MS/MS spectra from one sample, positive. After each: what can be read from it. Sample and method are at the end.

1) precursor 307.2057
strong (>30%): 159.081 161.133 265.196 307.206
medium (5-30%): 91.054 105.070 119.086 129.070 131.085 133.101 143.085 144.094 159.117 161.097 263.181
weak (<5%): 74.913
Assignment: Ion formula C22H27O+; adduct and structure open. (p = 0.98). RT 1100 s.
Peak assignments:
- 307.206 precursor
- 265.196 C20H25+
- 161.133 C12H17+
- 161.097 C11H13O+
- 159.117 C12H15+
- 159.081 C11H11O+
- 144.094 C11H12+•
- 143.085 C11H11+
- 133.101 C10H13+
- 131.085 C10H11+
- 129.070 C10H9+
- 119.086 C9H11+
- 105.070 C8H9+
- 91.054 C7H7+

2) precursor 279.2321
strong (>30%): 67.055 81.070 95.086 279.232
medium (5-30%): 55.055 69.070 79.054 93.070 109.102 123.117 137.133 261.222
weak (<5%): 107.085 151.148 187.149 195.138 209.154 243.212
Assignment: Ion formula C18H31O2+; adduct and structure open. Class: Fatty Acyls. (p = 1.00). RT 1088 s.
Peak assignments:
- 279.232 precursor
- 261.222 C18H29O+
- 243.212 C18H27+
- 209.154 C13H21O2+
- 195.138 C12H19O2+
- 151.148 C11H19+
- 137.133 C10H17+
- 123.117 C9H15+
- 109.102 C8H13+
- 107.085 C8H11+
- 95.086 C7H11+
- 93.070 C7H9+
- 81.070 C6H9+
- 79.054 C6H7+
- 69.070 C5H9+
- 67.055 C5H7+
- 55.055 C4H7+

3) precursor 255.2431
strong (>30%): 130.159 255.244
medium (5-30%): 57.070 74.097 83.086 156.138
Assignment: Likely formula C15H30N2O ([M+H]+, ion C15H31N2O+). (p = 0.95). RT 1100 s.
Ranked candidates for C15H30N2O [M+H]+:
- 1,1-dibutyl-3-cyclohexylurea, CCCCN(CCCC)C(=O)NC1CCCCC1, p=0.32
- 3-cyclohexyl-1,1-bis(2-methylpropyl)urea, CC(C)CN(CC(C)C)C(=O)NC1CCCCC1, p=0.17
- other, p=0.51
Peak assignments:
- 255.244 precursor
- 156.138 C9H18NO+
- 130.159 C8H20N+
- 83.086 C6H11+
- 74.097 C4H12N+
- 57.070 C4H9+

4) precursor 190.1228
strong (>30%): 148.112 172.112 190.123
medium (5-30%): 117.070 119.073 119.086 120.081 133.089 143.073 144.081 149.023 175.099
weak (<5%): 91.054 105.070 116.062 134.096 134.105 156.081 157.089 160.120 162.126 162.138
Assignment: Likely formula C12H15NO ([M+H]+, ion C12H16NO+). (p = 0.87). RT 1081 s.
Peak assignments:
- 190.123 precursor
- 175.099 C11H13NO+•
- 172.112 C12H14N+
- 156.081 C11H10N+
- 148.112 C10H14N+
- 144.081 C10H10N+
- 143.073 C10H9N+•
- 134.096 C9H12N+
- 120.081 C8H10N+
- 119.086 C9H11+
- 119.073 C8H9N+•
- 117.070 C9H9+
- 105.070 C8H9+
- 91.054 C7H7+

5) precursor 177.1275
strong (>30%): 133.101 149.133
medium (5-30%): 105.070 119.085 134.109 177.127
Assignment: Ion formula C12H17O+; adduct and structure open. Class: Benzene and substituted derivatives. (p = 1.00). RT 1094 s.
Peak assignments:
- 177.127 precursor
- 149.133 C11H17+
- 134.109 C10H14+•
- 133.101 C10H13+
- 119.085 C9H11+
- 105.070 C8H9+

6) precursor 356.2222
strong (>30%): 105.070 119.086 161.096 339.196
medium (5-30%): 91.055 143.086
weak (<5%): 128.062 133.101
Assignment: Ion formula C22H30NO3+; adduct and structure open. (p = 1.00). RT 1093 s.
Peak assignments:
- 339.196 C22H27O3+
- 161.096 C11H13O+
- 143.086 C11H11+
- 133.101 C10H13+
- 119.086 C9H11+
- 105.070 C8H9+
- 91.055 C7H7+

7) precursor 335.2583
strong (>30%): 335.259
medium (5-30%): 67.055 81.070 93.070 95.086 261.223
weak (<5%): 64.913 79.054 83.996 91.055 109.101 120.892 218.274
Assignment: Ion formula C21H35O3+; adduct and structure open. (p = 1.00). RT 1079 s.
Peak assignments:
- 335.259 precursor
- 261.223 C18H29O+
- 109.101 C8H13+
- 95.086 C7H11+
- 93.070 C7H9+
- 91.055 C7H7+
- 81.070 C6H9+
- 79.054 C6H7+
- 67.055 C5H7+

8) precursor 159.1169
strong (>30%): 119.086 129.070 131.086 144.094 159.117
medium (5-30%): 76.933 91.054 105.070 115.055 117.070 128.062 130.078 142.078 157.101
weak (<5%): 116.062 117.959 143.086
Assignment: Ion formula C12H15+; adduct and structure open. (p = 1.00). RT 1098 s.
Peak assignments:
- 159.117 precursor
- 144.094 C11H12+•
- 143.086 C11H11+
- 131.086 C10H11+
- 130.078 C10H10+•
- 129.070 C10H9+
- 119.086 C9H11+
- 117.070 C9H9+
- 115.055 C9H7+
- 105.070 C8H9+
- 91.054 C7H7+

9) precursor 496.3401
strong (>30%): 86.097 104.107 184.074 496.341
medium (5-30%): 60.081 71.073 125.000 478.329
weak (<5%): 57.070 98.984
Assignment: Lipid: LPC 16:0 (C24H50NO7P, [M+H]+). RT 1091 s.
Peak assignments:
- 496.341 precursor
- 478.329 C24H49NO6P+
- 184.074 C5H15NO4P+
- 125.000 C2H6O4P+
- 104.107 C5H14NO+
- 98.984 H4O4P+
- 86.097 C5H12N+
- 60.081 C3H10N+
- 57.070 C4H9+

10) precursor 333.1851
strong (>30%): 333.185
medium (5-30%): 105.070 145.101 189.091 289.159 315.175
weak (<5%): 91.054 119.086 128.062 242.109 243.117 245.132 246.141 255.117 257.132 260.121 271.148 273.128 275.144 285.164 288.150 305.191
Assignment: Ion formula C23H25O2+; adduct and structure open. (p = 0.90). RT 1087 s.
Peak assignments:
- 333.185 precursor
- 315.175 C23H23O+
- 305.191 C22H25O+
- 289.159 C21H21O+
- 285.164 C22H21+
- 275.144 C20H19O+
- 273.128 C20H17O+
- 271.148 C21H19+
- 257.132 C20H17+
- 255.117 C20H15+
- 246.141 C19H18+•
- 245.132 C19H17+
- 243.117 C19H15+
- 189.091 C12H13O2+
- 145.101 C11H13+
- 128.062 C10H8+•
- 119.086 C9H11+
- 105.070 C8H9+
- 91.054 C7H7+

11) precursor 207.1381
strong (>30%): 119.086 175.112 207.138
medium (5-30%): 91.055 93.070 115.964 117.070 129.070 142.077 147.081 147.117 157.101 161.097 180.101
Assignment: Ion formula C13H19O2+; adduct and structure open. (p = 1.00). RT 1075 s.
Peak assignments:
- 207.138 precursor
- 175.112 C12H15O+
- 161.097 C11H13O+
- 157.101 C12H13+
- 147.117 C11H15+
- 147.081 C10H11O+
- 129.070 C10H9+
- 119.086 C9H11+
- 117.070 C9H9+
- 93.070 C7H9+
- 91.055 C7H7+

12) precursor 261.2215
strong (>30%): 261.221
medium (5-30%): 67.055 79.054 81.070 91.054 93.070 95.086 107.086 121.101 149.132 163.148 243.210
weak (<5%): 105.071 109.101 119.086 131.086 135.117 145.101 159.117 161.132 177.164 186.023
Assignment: Ion formula C18H29O+; adduct and structure open. (p = 1.00). RT 1079 s.
Peak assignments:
- 261.221 precursor
- 243.210 C18H27+
- 177.164 C13H21+
- 163.148 C12H19+
- 161.132 C12H17+
- 159.117 C12H15+
- 149.132 C11H17+
- 145.101 C11H13+
- 135.117 C10H15+
- 131.086 C10H11+
- 121.101 C9H13+
- 119.086 C9H11+
- 109.101 C8H13+
- 107.086 C8H11+
- 105.071 C8H9+
- 95.086 C7H11+
- 93.070 C7H9+
- 91.054 C7H7+
- 81.070 C6H9+
- 79.054 C6H7+
- 67.055 C5H7+

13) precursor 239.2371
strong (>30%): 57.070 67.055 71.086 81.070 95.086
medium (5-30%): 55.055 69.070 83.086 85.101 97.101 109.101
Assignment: Ion formula C16H31O+; adduct and structure open. (p = 1.00). RT 1084 s.
Peak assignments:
- 109.101 C8H13+
- 97.101 C7H13+
- 95.086 C7H11+
- 85.101 C6H13+
- 83.086 C6H11+
- 81.070 C6H9+
- 71.086 C5H11+
- 69.070 C5H9+
- 67.055 C5H7+
- 57.070 C4H9+
- 55.055 C4H7+

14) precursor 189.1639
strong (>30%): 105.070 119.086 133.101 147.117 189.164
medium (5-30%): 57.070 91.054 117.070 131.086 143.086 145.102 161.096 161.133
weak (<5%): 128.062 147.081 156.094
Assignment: Ion formula C14H21+; adduct and structure open. (p = 1.00). RT 1098 s.
Peak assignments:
- 189.164 precursor
- 161.133 C12H17+
- 147.117 C11H15+
- 145.102 C11H13+
- 133.101 C10H13+
- 131.086 C10H11+
- 119.086 C9H11+
- 117.070 C9H9+
- 105.070 C8H9+
- 91.054 C7H7+
- 57.070 C4H9+

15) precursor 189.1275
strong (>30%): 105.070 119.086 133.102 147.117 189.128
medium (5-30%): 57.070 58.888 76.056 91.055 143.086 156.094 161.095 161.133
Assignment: Ion formula C13H17O+; adduct and structure open. (p = 1.00). RT 1099 s.
Peak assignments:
- 189.128 precursor
- 161.133 C12H17+
- 147.117 C11H15+
- 143.086 C11H11+
- 133.102 C10H13+
- 119.086 C9H11+
- 105.070 C8H9+
- 91.055 C7H7+
- 57.070 C4H9+

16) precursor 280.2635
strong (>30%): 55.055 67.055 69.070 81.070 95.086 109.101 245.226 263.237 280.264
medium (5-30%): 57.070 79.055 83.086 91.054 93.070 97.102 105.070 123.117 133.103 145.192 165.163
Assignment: Ion formula C18H34NO+; adduct and structure open. (p = 0.95). RT 1079 s.
Peak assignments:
- 280.264 precursor
- 263.237 C18H31O+
- 245.226 C18H29+
- 165.163 C12H21+
- 123.117 C9H15+
- 109.101 C8H13+
- 105.070 C8H9+
- 97.102 C7H13+
- 95.086 C7H11+
- 93.070 C7H9+
- 91.054 C7H7+
- 83.086 C6H11+
- 81.070 C6H9+
- 79.055 C6H7+
- 69.070 C5H9+
- 67.055 C5H7+
- 57.070 C4H9+
- 55.055 C4H7+

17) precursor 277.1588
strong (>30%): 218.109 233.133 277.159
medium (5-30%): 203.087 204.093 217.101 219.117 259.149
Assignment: Ion formula C20H21O+; adduct and structure open. (p = 1.00). RT 1094 s.
Peak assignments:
- 277.159 precursor
- 259.149 C20H19+
- 233.133 C18H17+
- 219.117 C17H15+
- 218.109 C17H14+•
- 217.101 C17H13+
- 203.087 C16H11+

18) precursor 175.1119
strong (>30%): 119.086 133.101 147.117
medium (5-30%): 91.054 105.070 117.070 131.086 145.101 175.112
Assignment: Ion formula C12H15O+; adduct and structure open. (p = 1.00). RT 1075 s.
Peak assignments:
- 175.112 precursor
- 147.117 C11H15+
- 145.101 C11H13+
- 133.101 C10H13+
- 131.086 C10H11+
- 119.086 C9H11+
- 117.070 C9H9+
- 105.070 C8H9+
- 91.054 C7H7+

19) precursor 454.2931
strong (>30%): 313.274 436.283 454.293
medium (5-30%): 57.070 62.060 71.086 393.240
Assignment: [M+H]+ of LPE 16:0, C21H44NO7P (rule-based lipid annotation). RT 1088 s.
Peak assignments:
- 454.293 precursor
- 436.283 C21H43NO6P+
- 393.240 C19H38O6P+
- 313.274 C19H37O3+
- 71.086 C5H11+
- 62.060 C2H8NO+
- 57.070 C4H9+

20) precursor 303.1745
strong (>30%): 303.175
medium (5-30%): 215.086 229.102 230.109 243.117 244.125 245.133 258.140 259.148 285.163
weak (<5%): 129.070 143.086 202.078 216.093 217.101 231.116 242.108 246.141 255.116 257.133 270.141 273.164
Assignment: Ion formula C22H23O+; adduct and structure open. (p = 0.98). RT 1092 s.
Peak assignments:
- 303.175 precursor
- 285.163 C22H21+
- 273.164 C21H21+
- 270.141 C21H18+•
- 259.148 C20H19+
- 258.140 C20H18+•
- 257.133 C20H17+
- 255.116 C20H15+
- 245.133 C19H17+
- 244.125 C19H16+•
- 243.117 C19H15+
- 231.116 C18H15+
- 230.109 C18H14+•
- 229.102 C18H13+
- 217.101 C17H13+
- 216.093 C17H12+•
- 215.086 C17H11+
- 143.086 C11H11+
- 129.070 C10H9+

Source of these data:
Species: Camellia sinensis
Acquired on: Thermo Q-Exactive Focus
Factory: China Tea (Wuzhou) Co. Ltd
Time: 1 years storage
Material: dark tea leaves
Treatment: Liubao tea
Title: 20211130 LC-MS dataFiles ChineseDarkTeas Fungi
